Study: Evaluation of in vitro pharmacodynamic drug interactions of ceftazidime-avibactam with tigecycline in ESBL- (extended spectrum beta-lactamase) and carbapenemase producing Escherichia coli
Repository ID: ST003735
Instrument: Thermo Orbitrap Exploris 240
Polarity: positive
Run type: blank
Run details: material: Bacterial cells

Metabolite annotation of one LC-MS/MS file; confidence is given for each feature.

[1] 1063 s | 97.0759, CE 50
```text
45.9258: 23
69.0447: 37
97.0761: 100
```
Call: Ion formula C5H9N2+; adduct and structure open. Another ion of the same compound would help confirm this.
Annotated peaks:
  69.0447 = C3H5N2+ loss of C2H4
  97.0761 = C5H9N2+ (precursor)

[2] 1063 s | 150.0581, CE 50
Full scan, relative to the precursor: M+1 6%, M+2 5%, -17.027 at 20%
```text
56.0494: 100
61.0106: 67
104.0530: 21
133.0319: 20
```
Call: C5H11NO2S, seen as [M+H]+; assigned to Methionine, CSCCC(N)C(=O)O. Class: Carboxylic acids and derivatives.
Candidates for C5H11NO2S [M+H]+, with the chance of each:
  Methionine, CSCCC(N)C(=O)O, p=0.90
  none of these, p=0.10
Annotated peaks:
  56.0494 = C3H6N+ loss of C2H6O2S
  61.0106 = C2H5S+ loss of C3H7NO2
  104.0530 = C4H10NS+ loss of CH2O2
  133.0319 = C5H9O2S+ loss of NH3

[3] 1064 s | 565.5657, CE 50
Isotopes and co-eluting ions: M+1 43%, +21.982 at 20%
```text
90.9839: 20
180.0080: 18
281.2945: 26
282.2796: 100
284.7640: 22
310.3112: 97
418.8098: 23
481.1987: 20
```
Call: C36H73N2O2+; most likely C36H72N2O2 as [M+H]+. No structure assigned.
Candidates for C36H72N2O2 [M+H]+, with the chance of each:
  N-[2-(hexadecanoylamino)ethyl]octadecanamide, CCCCCCCCCCCCCCCCCC(=O)NCCNC(=O)CCCCCCCCCCCCCCC, p=0.51
  none of these, p=0.49
Annotated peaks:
  281.2945 = C18H37N2+
  282.2796 = C18H36NO+
  310.3112 = C20H40NO+

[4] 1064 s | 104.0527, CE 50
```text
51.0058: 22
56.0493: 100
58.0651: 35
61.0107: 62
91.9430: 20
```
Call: Ion formula C4H10NS+; adduct and structure open. Possibly formed in the source.
Annotated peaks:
  56.0493 = C3H6N+ loss of CH4S
  58.0651 = C3H8N+ loss of CH2S
  61.0107 = C2H5S+ loss of C2H5N

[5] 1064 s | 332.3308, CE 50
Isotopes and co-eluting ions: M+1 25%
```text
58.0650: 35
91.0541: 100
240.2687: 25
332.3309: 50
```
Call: Ion formula C23H42N+; adduct and structure open. Class: Benzene and substituted derivatives.
Annotated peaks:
  58.0650 = C3H8N+
  91.0541 = C7H7+
  240.2687 = C16H34N+ loss of C7H8
  332.3309 = C23H42N+ (precursor)

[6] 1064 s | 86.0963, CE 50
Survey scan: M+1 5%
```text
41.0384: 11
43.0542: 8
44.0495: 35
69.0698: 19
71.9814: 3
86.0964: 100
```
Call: Ion formula C5H12N+; adduct and structure open.
Annotated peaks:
  41.0384 = C3H5+ loss of C2H7N
  43.0542 = C3H7+ loss of C2H5N
  44.0495 = C2H6N+ loss of C3H6
  69.0698 = C5H9+ loss of NH3
  86.0964 = C5H12N+ (precursor)

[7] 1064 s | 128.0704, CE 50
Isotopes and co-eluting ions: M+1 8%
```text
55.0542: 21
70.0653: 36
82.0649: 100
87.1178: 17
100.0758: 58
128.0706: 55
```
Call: C6H10NO2+; most likely C6H9NO2 as [M+H]+. No structure assigned.
Annotated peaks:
  55.0542 = C4H7+ loss of C2H3NO2
  70.0653 = C4H8N+ loss of C2H2O2
  82.0649 = C5H8N+ loss of CH2O2
  100.0758 = C5H10NO+ loss of CO
  128.0706 = C6H10NO2+ (precursor)

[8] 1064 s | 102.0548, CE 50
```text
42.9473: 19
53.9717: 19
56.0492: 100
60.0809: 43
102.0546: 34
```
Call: Ion formula C4H8NO2+; adduct and structure open. Possibly formed in the source.
Annotated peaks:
  56.0492 = C3H6N+ loss of CH2O2
  102.0546 = C4H8NO2+ (precursor)
